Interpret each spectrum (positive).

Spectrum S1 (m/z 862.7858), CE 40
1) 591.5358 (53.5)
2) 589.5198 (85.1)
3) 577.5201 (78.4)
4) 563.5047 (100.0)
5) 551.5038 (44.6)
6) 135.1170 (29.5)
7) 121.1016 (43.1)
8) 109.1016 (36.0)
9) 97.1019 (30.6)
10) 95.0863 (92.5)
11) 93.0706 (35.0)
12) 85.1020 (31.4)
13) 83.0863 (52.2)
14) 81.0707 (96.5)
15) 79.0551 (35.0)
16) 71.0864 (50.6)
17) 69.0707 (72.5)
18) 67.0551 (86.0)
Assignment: triacylglycerol; TG 51:2; C54H100O6; [M+NH4]+. It comes off at 653 s.
Assigned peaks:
- 67.0551 = C5H7+
- 69.0707 = C5H9+
- 71.0864 = C5H11+
- 79.0551 = C6H7+
- 81.0707 = C6H9+
- 83.0863 = C6H11+
- 85.1020 = C6H13+
- 93.0706 = C7H9+
- 95.0863 = C7H11+
- 97.1019 = C7H13+
- 109.1016 = C8H13+
- 121.1016 = C9H13+
- 135.1170 = C10H15+
- 563.5047 = C36H67O4+

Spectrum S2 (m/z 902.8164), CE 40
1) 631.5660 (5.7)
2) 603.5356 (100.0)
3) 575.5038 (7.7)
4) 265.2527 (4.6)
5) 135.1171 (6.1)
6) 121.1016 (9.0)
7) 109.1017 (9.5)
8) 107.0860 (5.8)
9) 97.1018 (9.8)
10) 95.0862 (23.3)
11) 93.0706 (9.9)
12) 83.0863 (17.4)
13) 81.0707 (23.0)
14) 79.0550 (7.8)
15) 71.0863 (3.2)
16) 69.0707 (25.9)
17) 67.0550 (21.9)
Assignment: [M+NH4]+ of TG 54:3, C57H104O6 (rule-based lipid annotation). Only the total of carbons and double bonds is known. It comes off at 654 s.
Assigned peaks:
- 67.0550 = C5H7+
- 69.0707 = C5H9+
- 79.0550 = C6H7+
- 81.0707 = C6H9+
- 83.0863 = C6H11+
- 93.0706 = C7H9+
- 95.0862 = C7H11+
- 97.1018 = C7H13+
- 107.0860 = C8H11+
- 109.1017 = C8H13+
- 121.1016 = C9H13+
- 135.1171 = C10H15+

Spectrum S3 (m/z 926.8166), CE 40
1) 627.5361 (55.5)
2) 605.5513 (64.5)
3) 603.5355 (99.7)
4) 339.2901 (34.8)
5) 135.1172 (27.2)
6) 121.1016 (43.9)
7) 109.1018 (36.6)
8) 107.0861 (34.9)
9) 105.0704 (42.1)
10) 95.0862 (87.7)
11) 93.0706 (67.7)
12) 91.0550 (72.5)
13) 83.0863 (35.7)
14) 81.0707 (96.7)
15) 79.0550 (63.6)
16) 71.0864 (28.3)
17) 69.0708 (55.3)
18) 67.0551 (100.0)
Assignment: triacylglycerol; TG 56:5; C59H104O6; [M+NH4]+. It comes off at 654 s.
Assigned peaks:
- 67.0551 = C5H7+
- 69.0708 = C5H9+
- 71.0864 = C5H11+
- 79.0550 = C6H7+
- 81.0707 = C6H9+
- 83.0863 = C6H11+
- 91.0550 = C7H7+
- 93.0706 = C7H9+
- 95.0862 = C7H11+
- 105.0704 = C8H9+
- 107.0861 = C8H11+
- 109.1018 = C8H13+
- 121.1016 = C9H13+
- 135.1172 = C10H15+
- 627.5361 = C41H71O4+

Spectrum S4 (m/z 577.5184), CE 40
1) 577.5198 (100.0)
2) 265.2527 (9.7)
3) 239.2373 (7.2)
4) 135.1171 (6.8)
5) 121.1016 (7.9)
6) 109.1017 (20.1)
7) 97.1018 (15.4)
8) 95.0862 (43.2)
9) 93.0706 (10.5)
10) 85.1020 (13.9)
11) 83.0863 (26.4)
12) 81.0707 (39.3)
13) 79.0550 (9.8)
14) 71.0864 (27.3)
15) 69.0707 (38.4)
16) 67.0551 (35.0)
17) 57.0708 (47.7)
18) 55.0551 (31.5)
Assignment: The ion is C37H69O4+. Likely class: Glycerolipids. Estimated probability 1.00. It comes off at 654 s.
Assigned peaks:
- 55.0551 = C4H7+
- 57.0708 = C4H9+
- 67.0551 = C5H7+
- 69.0707 = C5H9+
- 71.0864 = C5H11+
- 79.0550 = C6H7+
- 81.0707 = C6H9+
- 83.0863 = C6H11+
- 85.1020 = C6H13+
- 93.0706 = C7H9+
- 95.0862 = C7H11+
- 97.1018 = C7H13+
- 109.1017 = C8H13+
- 121.1016 = C9H13+
- 135.1171 = C10H15+
- 577.5198 = precursor

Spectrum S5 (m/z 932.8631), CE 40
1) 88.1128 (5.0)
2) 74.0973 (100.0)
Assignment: The ion is C59H114NO6+. Likely class: Glycerolipids. Estimated probability 0.96. It comes off at 655 s.

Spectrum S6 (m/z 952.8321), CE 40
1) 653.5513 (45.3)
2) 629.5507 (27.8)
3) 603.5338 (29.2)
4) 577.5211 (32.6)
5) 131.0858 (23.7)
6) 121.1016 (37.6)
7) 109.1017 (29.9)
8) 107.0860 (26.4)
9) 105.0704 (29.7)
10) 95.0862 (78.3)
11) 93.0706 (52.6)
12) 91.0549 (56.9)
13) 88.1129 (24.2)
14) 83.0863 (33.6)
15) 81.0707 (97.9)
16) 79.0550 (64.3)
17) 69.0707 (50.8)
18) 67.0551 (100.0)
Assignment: The ion is C61H110NO6+. Likely class: Glycerolipids. Estimated probability 1.00. It comes off at 655 s.
Assigned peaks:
- 67.0551 = C5H7+
- 69.0707 = C5H9+
- 79.0550 = C6H7+
- 81.0707 = C6H9+
- 83.0863 = C6H11+
- 91.0549 = C7H7+
- 93.0706 = C7H9+
- 95.0862 = C7H11+
- 105.0704 = C8H9+
- 107.0860 = C8H11+
- 109.1017 = C8H13+
- 121.1016 = C9H13+
- 131.0858 = C10H11+
- 577.5211 = C37H69O4+

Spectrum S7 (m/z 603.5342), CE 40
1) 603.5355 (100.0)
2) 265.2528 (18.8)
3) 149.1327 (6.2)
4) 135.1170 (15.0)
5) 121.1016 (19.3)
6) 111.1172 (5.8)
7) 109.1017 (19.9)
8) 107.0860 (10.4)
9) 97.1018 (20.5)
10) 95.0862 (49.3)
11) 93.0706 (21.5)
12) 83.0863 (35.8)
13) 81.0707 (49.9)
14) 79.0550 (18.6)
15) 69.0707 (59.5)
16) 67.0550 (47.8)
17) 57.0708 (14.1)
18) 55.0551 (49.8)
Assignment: The ion is C39H71O4+. Likely class: Glycerolipids. Estimated probability 1.00. It comes off at 655 s.
Assigned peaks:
- 55.0551 = C4H7+
- 57.0708 = C4H9+
- 67.0550 = C5H7+
- 69.0707 = C5H9+
- 79.0550 = C6H7+
- 81.0707 = C6H9+
- 83.0863 = C6H11+
- 93.0706 = C7H9+
- 95.0862 = C7H11+
- 97.1018 = C7H13+
- 107.0860 = C8H11+
- 109.1017 = C8H13+
- 111.1172 = C8H15+
- 121.1016 = C9H13+
- 135.1170 = C10H15+
- 149.1327 = C11H17+
- 603.5355 = precursor

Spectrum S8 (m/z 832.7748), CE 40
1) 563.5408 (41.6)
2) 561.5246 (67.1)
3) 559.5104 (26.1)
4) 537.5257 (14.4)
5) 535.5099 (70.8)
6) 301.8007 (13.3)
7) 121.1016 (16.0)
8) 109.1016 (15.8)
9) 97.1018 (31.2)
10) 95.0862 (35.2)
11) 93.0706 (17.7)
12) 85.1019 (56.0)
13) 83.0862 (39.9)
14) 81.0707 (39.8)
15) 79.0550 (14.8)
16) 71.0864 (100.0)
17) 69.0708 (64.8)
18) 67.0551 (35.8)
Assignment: Tentative composition C53H102NO5+. It comes off at 655 s.
Assigned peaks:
- 67.0551 = C5H7+
- 69.0708 = C5H9+
- 71.0864 = C5H11+
- 79.0550 = C6H7+
- 81.0707 = C6H9+
- 83.0862 = C6H11+
- 85.1019 = C6H13+
- 93.0706 = C7H9+
- 95.0862 = C7H11+
- 97.1018 = C7H13+
- 109.1016 = C8H13+
- 121.1016 = C9H13+
- 535.5099 = C35H67O3+
- 537.5257 = C35H69O3+
- 559.5104 = C37H67O3+

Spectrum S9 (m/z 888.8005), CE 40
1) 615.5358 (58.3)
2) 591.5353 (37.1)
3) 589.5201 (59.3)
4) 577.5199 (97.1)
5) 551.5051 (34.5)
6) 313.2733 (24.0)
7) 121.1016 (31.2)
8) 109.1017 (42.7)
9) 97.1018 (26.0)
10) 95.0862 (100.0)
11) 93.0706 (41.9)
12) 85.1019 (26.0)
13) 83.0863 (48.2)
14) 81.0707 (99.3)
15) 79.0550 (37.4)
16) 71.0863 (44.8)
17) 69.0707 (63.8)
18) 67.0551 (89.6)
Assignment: Lipid: TG 53:3 (C56H102O6, [M+NH4]+). It comes off at 656 s.
Assigned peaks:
- 67.0551 = C5H7+
- 69.0707 = C5H9+
- 71.0863 = C5H11+
- 79.0550 = C6H7+
- 81.0707 = C6H9+
- 83.0863 = C6H11+
- 85.1019 = C6H13+
- 93.0706 = C7H9+
- 95.0862 = C7H11+
- 97.1018 = C7H13+
- 109.1017 = C8H13+
- 121.1016 = C9H13+
- 551.5051 = C35H67O4+

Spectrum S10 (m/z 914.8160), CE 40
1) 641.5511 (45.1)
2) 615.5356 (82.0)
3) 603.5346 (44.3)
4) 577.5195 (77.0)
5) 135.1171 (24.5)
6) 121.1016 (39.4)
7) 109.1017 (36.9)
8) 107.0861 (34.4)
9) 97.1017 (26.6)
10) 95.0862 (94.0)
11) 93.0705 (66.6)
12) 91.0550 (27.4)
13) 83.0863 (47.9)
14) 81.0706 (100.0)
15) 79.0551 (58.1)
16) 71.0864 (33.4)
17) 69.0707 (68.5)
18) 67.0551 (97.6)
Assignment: Lipid: TG 55:4 (C58H104O6, [M+NH4]+). It comes off at 657 s.
Assigned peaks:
- 67.0551 = C5H7+
- 69.0707 = C5H9+
- 71.0864 = C5H11+
- 79.0551 = C6H7+
- 81.0706 = C6H9+
- 83.0863 = C6H11+
- 91.0550 = C7H7+
- 93.0705 = C7H9+
- 95.0862 = C7H11+
- 97.1017 = C7H13+
- 107.0861 = C8H11+
- 109.1017 = C8H13+
- 121.1016 = C9H13+
- 135.1171 = C10H15+

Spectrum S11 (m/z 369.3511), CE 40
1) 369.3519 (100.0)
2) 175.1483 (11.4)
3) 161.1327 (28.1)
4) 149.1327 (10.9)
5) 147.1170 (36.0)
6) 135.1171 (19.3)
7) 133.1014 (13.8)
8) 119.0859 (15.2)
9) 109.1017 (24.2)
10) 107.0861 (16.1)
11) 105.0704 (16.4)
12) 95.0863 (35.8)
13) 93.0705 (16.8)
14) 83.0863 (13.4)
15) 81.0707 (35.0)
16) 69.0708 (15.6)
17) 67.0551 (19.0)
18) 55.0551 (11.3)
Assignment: The ion is C27H45+. Likely class: Steroids and steroid derivatives. Estimated probability 1.00. It comes off at 658 s.
Assigned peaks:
- 55.0551 = C4H7+
- 67.0551 = C5H7+
- 69.0708 = C5H9+
- 81.0707 = C6H9+
- 83.0863 = C6H11+
- 93.0705 = C7H9+
- 95.0863 = C7H11+
- 105.0704 = C8H9+
- 107.0861 = C8H11+
- 109.1017 = C8H13+
- 119.0859 = C9H11+
- 133.1014 = C10H13+
- 135.1171 = C10H15+
- 147.1170 = C11H15+
- 149.1327 = C11H17+
- 161.1327 = C12H17+
- 175.1483 = C13H19+
- 369.3519 = precursor
Possible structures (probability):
- 18% Cholestan-3-One, CC(C)CCCC(C)C1CCC2C3CCC4CC(=O)CCC4(C)C3CCC12C as [M+H-H2O]+
- 7% 5-beta-cholestan-3-beta,6-beta-diol, CC(C)CCCC(C)C1CCC2C3CC(O)C4CC(O)CCC4(C)C3CCC12C as [M+H-2H2O]+
- 6% 5beta-cholestane-3alpha,7alpha-diol, CC(C)CCCC(C)C1CCC2C3C(O)CC4CC(O)CCC4(C)C3CCC12C as [M+H-2H2O]+
- 6% 5alpha-Hydroxycholesterol, CC(C)CCCC(C)C1CCC2C3CCC4(O)CC(O)CCC4(C)C3CCC12C as [M+H-2H2O]+
- 5% CC(C)CCCC(C)C1CCC2C3CCC4CC(O)CC(O)C4(C)C3CCC12C as [M+H-2H2O]+
- 58% none of these

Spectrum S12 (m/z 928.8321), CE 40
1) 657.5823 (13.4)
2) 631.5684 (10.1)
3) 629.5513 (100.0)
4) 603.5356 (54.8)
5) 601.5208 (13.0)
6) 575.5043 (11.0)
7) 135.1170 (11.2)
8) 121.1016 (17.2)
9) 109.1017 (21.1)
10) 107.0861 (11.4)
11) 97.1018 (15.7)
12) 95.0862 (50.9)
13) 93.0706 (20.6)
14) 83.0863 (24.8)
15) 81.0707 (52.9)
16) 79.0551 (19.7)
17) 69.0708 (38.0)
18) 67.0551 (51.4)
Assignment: Lipid: TG 56:4 (C59H106O6, [M+NH4]+). It comes off at 658 s.
Assigned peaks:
- 67.0551 = C5H7+
- 69.0708 = C5H9+
- 79.0551 = C6H7+
- 81.0707 = C6H9+
- 83.0863 = C6H11+
- 93.0706 = C7H9+
- 95.0862 = C7H11+
- 97.1018 = C7H13+
- 107.0861 = C8H11+
- 109.1017 = C8H13+
- 121.1016 = C9H13+
- 135.1170 = C10H15+
- 601.5208 = C39H69O4+
- 631.5684 = C41H75O4+

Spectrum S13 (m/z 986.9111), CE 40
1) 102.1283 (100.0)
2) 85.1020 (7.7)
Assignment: The ion is C63H120NO6+. Likely class: Glycerolipids. Estimated probability 0.91. It comes off at 659 s.
Assigned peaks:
- 85.1020 = C6H13+

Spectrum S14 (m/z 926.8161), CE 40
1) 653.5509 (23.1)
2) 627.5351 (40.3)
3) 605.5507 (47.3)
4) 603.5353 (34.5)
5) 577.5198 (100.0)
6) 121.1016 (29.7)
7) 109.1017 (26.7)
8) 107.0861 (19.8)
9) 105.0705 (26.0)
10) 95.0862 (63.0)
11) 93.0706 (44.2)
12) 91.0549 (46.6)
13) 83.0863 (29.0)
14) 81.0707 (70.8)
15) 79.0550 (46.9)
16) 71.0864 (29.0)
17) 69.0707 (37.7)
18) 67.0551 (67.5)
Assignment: Level 3: TG 56:5 | C59H104O6 | [M+NH4]+. It comes off at 659 s.
Assigned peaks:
- 67.0551 = C5H7+
- 69.0707 = C5H9+
- 71.0864 = C5H11+
- 79.0550 = C6H7+
- 81.0707 = C6H9+
- 83.0863 = C6H11+
- 91.0549 = C7H7+
- 93.0706 = C7H9+
- 95.0862 = C7H11+
- 105.0705 = C8H9+
- 107.0861 = C8H11+
- 109.1017 = C8H13+
- 121.1016 = C9H13+

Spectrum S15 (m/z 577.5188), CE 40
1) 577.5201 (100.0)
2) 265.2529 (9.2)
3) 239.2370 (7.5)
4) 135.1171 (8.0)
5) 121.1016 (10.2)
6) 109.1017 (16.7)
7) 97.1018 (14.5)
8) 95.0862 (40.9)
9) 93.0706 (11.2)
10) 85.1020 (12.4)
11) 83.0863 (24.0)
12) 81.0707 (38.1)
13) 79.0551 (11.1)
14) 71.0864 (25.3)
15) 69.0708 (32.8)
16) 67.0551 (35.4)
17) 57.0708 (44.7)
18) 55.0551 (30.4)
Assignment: The ion is C37H69O4+. Likely class: Glycerolipids. Estimated probability 1.00. It comes off at 659 s.
Assigned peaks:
- 55.0551 = C4H7+
- 57.0708 = C4H9+
- 67.0551 = C5H7+
- 69.0708 = C5H9+
- 71.0864 = C5H11+
- 79.0551 = C6H7+
- 81.0707 = C6H9+
- 83.0863 = C6H11+
- 85.1020 = C6H13+
- 93.0706 = C7H9+
- 95.0862 = C7H11+
- 97.1018 = C7H13+
- 109.1017 = C8H13+
- 121.1016 = C9H13+
- 135.1171 = C10H15+
- 577.5201 = precursor

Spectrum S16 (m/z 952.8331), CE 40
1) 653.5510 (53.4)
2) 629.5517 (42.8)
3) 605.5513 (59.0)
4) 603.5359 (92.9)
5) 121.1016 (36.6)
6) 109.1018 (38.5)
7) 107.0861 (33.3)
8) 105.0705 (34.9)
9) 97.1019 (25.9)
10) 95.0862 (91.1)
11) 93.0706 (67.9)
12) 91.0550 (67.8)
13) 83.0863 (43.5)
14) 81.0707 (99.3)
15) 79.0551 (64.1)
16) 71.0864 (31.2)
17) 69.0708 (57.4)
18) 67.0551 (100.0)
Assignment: Level 3: TG 58:6 | C61H106O6 | [M+NH4]+. Sum composition; the individual chains are not resolved. It comes off at 659 s.
Assigned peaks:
- 67.0551 = C5H7+
- 69.0708 = C5H9+
- 71.0864 = C5H11+
- 79.0551 = C6H7+
- 81.0707 = C6H9+
- 83.0863 = C6H11+
- 91.0550 = C7H7+
- 93.0706 = C7H9+
- 95.0862 = C7H11+
- 97.1019 = C7H13+
- 105.0705 = C8H9+
- 107.0861 = C8H11+
- 109.1018 = C8H13+
- 121.1016 = C9H13+

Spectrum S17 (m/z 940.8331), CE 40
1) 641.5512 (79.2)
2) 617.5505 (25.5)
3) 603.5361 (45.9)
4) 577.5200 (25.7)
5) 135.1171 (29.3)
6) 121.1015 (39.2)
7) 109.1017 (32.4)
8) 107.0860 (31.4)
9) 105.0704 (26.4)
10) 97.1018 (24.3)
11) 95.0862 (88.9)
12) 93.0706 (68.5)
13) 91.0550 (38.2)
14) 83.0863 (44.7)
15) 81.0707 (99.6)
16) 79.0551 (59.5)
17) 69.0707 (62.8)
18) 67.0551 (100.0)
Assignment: The ion is C60H110NO6+. Likely class: Glycerolipids. Estimated probability 0.99. It comes off at 660 s.
Assigned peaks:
- 67.0551 = C5H7+
- 69.0707 = C5H9+
- 79.0551 = C6H7+
- 81.0707 = C6H9+
- 83.0863 = C6H11+
- 91.0550 = C7H7+
- 93.0706 = C7H9+
- 95.0862 = C7H11+
- 97.1018 = C7H13+
- 105.0704 = C8H9+
- 107.0860 = C8H11+
- 109.1017 = C8H13+
- 121.1015 = C9H13+
- 135.1171 = C10H15+
- 603.5361 = C39H71O4+

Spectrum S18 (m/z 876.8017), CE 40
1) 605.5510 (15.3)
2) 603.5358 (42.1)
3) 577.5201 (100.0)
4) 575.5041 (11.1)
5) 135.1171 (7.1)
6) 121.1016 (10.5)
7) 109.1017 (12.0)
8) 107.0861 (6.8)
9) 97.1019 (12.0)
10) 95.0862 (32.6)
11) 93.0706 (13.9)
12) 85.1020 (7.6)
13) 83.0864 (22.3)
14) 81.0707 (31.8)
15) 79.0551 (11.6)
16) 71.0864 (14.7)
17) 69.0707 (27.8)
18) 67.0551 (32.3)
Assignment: Level 3: TG 52:2 | C55H102O6 | [M+NH4]+. It comes off at 661 s.
Assigned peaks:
- 67.0551 = C5H7+
- 69.0707 = C5H9+
- 71.0864 = C5H11+
- 79.0551 = C6H7+
- 81.0707 = C6H9+
- 83.0864 = C6H11+
- 85.1020 = C6H13+
- 93.0706 = C7H9+
- 95.0862 = C7H11+
- 97.1019 = C7H13+
- 107.0861 = C8H11+
- 109.1017 = C8H13+
- 121.1016 = C9H13+
- 135.1171 = C10H15+

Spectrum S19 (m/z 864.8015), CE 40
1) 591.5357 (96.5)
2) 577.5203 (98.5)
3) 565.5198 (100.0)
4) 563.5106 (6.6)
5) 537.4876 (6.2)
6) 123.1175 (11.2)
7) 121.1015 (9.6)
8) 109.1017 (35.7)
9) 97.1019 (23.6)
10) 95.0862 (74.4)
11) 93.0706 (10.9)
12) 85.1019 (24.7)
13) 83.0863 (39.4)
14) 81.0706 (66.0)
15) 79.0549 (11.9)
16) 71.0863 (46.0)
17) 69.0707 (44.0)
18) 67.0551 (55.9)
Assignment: Lipid: TG 51:1 (C54H102O6, [M+NH4]+). It comes off at 661 s.
Assigned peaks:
- 67.0551 = C5H7+
- 69.0707 = C5H9+
- 71.0863 = C5H11+
- 79.0549 = C6H7+
- 81.0706 = C6H9+
- 83.0863 = C6H11+
- 85.1019 = C6H13+
- 93.0706 = C7H9+
- 95.0862 = C7H11+
- 97.1019 = C7H13+
- 109.1017 = C8H13+
- 121.1015 = C9H13+
- 123.1175 = C9H15+

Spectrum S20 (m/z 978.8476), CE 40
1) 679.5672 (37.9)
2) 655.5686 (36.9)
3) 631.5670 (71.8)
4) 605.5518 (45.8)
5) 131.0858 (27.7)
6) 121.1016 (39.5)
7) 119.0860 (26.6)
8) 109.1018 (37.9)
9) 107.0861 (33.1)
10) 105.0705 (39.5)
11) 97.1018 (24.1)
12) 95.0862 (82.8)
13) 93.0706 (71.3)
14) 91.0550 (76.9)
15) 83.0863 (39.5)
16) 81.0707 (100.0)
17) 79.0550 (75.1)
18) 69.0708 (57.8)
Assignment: The ion is C63H112NO6+. Likely class: Glycerolipids. Estimated probability 1.00. It comes off at 661 s.
Assigned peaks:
- 69.0708 = C5H9+
- 79.0550 = C6H7+
- 81.0707 = C6H9+
- 83.0863 = C6H11+
- 91.0550 = C7H7+
- 93.0706 = C7H9+
- 95.0862 = C7H11+
- 97.1018 = C7H13+
- 105.0705 = C8H9+
- 107.0861 = C8H11+
- 109.1018 = C8H13+
- 119.0860 = C9H11+
- 121.1016 = C9H13+
- 131.0858 = C10H11+
- 605.5518 = C39H73O4+
- 655.5686 = C43H75O4+

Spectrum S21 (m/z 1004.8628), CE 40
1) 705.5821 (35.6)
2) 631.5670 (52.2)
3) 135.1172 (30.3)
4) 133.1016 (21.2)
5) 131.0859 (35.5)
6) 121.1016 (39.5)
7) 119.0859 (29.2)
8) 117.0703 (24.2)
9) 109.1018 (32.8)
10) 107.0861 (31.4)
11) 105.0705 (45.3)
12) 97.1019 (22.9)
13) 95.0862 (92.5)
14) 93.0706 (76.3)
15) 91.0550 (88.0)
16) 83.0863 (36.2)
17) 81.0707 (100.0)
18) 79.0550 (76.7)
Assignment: The ion is C65H114NO6+. Likely class: Glycerolipids. Estimated probability 0.98. It comes off at 661 s.
Assigned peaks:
- 79.0550 = C6H7+
- 81.0707 = C6H9+
- 83.0863 = C6H11+
- 91.0550 = C7H7+
- 93.0706 = C7H9+
- 95.0862 = C7H11+
- 97.1019 = C7H13+
- 105.0705 = C8H9+
- 107.0861 = C8H11+
- 109.1018 = C8H13+
- 117.0703 = C9H9+
- 119.0859 = C9H11+
- 121.1016 = C9H13+
- 131.0859 = C10H11+
- 133.1016 = C10H13+
- 135.1172 = C10H15+

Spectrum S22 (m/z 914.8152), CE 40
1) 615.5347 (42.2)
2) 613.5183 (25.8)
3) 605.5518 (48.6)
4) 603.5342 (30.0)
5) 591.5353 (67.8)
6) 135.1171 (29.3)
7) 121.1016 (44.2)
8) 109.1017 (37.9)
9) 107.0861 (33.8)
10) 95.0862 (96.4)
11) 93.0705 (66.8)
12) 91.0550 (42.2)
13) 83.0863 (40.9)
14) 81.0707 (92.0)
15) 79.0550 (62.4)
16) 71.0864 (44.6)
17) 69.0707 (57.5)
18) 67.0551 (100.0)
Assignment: The ion is C58H108NO6+. Likely class: Glycerolipids. Estimated probability 0.99. It comes off at 662 s.
Assigned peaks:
- 67.0551 = C5H7+
- 69.0707 = C5H9+
- 71.0864 = C5H11+
- 79.0550 = C6H7+
- 81.0707 = C6H9+
- 83.0863 = C6H11+
- 91.0550 = C7H7+
- 93.0705 = C7H9+
- 95.0862 = C7H11+
- 107.0861 = C8H11+
- 109.1017 = C8H13+
- 121.1016 = C9H13+
- 135.1171 = C10H15+
- 605.5518 = C39H73O4+

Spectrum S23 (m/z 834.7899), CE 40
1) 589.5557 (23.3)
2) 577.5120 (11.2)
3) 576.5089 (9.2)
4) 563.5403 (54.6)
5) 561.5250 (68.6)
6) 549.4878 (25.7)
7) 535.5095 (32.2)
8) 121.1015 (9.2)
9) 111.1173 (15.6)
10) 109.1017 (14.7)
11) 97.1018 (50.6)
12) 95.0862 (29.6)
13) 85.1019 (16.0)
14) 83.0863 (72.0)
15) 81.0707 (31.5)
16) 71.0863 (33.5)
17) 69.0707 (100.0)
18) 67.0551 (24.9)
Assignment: Tentative composition C53H104NO5+. It comes off at 662 s.
Assigned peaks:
- 67.0551 = C5H7+
- 69.0707 = C5H9+
- 71.0863 = C5H11+
- 81.0707 = C6H9+
- 83.0863 = C6H11+
- 85.1019 = C6H13+
- 95.0862 = C7H11+
- 97.1018 = C7H13+
- 109.1017 = C8H13+
- 111.1173 = C8H15+
- 121.1015 = C9H13+
- 577.5120 = C36H67NO4+•

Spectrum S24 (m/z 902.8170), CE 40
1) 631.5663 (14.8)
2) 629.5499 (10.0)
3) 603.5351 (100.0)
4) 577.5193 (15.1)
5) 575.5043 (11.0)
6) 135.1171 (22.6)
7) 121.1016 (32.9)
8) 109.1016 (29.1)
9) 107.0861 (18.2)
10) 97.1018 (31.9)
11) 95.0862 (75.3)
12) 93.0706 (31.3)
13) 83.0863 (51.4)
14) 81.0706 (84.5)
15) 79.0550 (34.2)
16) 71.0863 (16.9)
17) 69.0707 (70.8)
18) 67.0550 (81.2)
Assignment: [M+NH4]+ of TG 54:3, C57H104O6 (rule-based lipid annotation). It comes off at 662 s.
Assigned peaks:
- 67.0550 = C5H7+
- 69.0707 = C5H9+
- 71.0863 = C5H11+
- 79.0550 = C6H7+
- 81.0706 = C6H9+
- 83.0863 = C6H11+
- 93.0706 = C7H9+
- 95.0862 = C7H11+
- 97.1018 = C7H13+
- 107.0861 = C8H11+
- 109.1016 = C8H13+
- 121.1016 = C9H13+
- 135.1171 = C10H15+

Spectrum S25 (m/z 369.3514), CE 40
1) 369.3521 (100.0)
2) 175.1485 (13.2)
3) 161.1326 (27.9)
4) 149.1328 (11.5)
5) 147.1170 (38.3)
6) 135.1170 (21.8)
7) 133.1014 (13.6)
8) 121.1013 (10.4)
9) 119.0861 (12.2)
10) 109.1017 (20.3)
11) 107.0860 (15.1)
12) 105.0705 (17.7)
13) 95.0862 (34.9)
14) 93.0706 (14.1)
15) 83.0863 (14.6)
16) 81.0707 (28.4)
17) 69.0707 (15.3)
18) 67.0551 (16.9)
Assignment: The ion is C27H45+. Likely class: Steroids and steroid derivatives. Estimated probability 1.00. It comes off at 662 s.
Assigned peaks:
- 67.0551 = C5H7+
- 69.0707 = C5H9+
- 81.0707 = C6H9+
- 83.0863 = C6H11+
- 93.0706 = C7H9+
- 95.0862 = C7H11+
- 105.0705 = C8H9+
- 107.0860 = C8H11+
- 109.1017 = C8H13+
- 119.0861 = C9H11+
- 121.1013 = C9H13+
- 133.1014 = C10H13+
- 135.1170 = C10H15+
- 147.1170 = C11H15+
- 149.1328 = C11H17+
- 161.1326 = C12H17+
- 175.1485 = C13H19+
- 369.3521 = precursor
Possible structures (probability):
- 18% Cholestan-3-One, CC(C)CCCC(C)C1CCC2C3CCC4CC(=O)CCC4(C)C3CCC12C as [M+H-H2O]+
- 7% 5-beta-cholestan-3-beta,6-beta-diol, CC(C)CCCC(C)C1CCC2C3CC(O)C4CC(O)CCC4(C)C3CCC12C as [M+H-2H2O]+
- 6% 5beta-cholestane-3alpha,7alpha-diol, CC(C)CCCC(C)C1CCC2C3C(O)CC4CC(O)CCC4(C)C3CCC12C as [M+H-2H2O]+
- 6% 5alpha-Hydroxycholesterol, CC(C)CCCC(C)C1CCC2C3CCC4(O)CC(O)CCC4(C)C3CCC12C as [M+H-2H2O]+
- 5% CC(C)CCCC(C)C1CCC2C3CCC4CC(O)CC(O)C4(C)C3CCC12C as [M+H-2H2O]+
- 58% none of these

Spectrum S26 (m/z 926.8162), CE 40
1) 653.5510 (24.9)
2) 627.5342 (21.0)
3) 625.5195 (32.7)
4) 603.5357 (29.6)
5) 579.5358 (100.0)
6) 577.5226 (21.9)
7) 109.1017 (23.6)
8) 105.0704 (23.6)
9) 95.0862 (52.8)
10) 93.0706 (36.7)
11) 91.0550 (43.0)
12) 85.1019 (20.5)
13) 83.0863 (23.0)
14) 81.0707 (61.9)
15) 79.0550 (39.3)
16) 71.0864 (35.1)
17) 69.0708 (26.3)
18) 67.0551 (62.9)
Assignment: [M+NH4]+ of TG 56:5, C59H104O6 (rule-based lipid annotation). It comes off at 663 s.
Assigned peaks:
- 67.0551 = C5H7+
- 69.0708 = C5H9+
- 71.0864 = C5H11+
- 79.0550 = C6H7+
- 81.0707 = C6H9+
- 83.0863 = C6H11+
- 85.1019 = C6H13+
- 91.0550 = C7H7+
- 93.0706 = C7H9+
- 95.0862 = C7H11+
- 105.0704 = C8H9+
- 109.1017 = C8H13+
- 577.5226 = C37H69O4+

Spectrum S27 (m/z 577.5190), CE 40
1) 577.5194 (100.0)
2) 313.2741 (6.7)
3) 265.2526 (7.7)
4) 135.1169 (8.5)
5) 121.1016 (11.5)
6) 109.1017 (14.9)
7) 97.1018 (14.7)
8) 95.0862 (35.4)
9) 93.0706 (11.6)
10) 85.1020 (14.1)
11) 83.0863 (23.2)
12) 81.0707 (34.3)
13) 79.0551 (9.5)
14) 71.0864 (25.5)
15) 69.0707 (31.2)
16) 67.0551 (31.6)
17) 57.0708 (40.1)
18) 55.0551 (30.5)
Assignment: The ion is C37H69O4+. Likely class: Glycerolipids. Estimated probability 1.00. It comes off at 663 s.
Assigned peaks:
- 55.0551 = C4H7+
- 57.0708 = C4H9+
- 67.0551 = C5H7+
- 69.0707 = C5H9+
- 71.0864 = C5H11+
- 79.0551 = C6H7+
- 81.0707 = C6H9+
- 83.0863 = C6H11+
- 85.1020 = C6H13+
- 93.0706 = C7H9+
- 95.0862 = C7H11+
- 97.1018 = C7H13+
- 109.1017 = C8H13+
- 121.1016 = C9H13+
- 135.1169 = C10H15+
- 577.5194 = precursor

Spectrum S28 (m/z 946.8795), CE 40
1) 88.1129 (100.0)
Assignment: The ion is C60H116NO6+. Likely class: Glycerolipids. Estimated probability 0.94. It comes off at 664 s.

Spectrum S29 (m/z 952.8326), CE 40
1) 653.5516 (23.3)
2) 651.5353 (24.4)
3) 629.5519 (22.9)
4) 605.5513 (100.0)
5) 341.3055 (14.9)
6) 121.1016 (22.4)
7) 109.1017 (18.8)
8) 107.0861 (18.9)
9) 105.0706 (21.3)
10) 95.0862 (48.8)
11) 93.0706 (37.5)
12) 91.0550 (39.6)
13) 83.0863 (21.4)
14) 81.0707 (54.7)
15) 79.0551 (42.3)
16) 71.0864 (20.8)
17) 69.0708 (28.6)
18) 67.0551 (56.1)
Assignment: triacylglycerol; TG 58:6; C61H106O6; [M+NH4]+. It comes off at 664 s.
Assigned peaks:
- 67.0551 = C5H7+
- 69.0708 = C5H9+
- 71.0864 = C5H11+
- 79.0551 = C6H7+
- 81.0707 = C6H9+
- 83.0863 = C6H11+
- 91.0550 = C7H7+
- 93.0706 = C7H9+
- 95.0862 = C7H11+
- 105.0706 = C8H9+
- 107.0861 = C8H11+
- 109.1017 = C8H13+
- 121.1016 = C9H13+
- 629.5519 = C41H73O4+

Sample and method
Source: Homo sapiens
Instrument: Thermo Q Exactive HF hybrid Orbitrap
Sample: strain: A549; treatment: mock infection (DMEM only); material: A549 cells; time: 4 days
Project: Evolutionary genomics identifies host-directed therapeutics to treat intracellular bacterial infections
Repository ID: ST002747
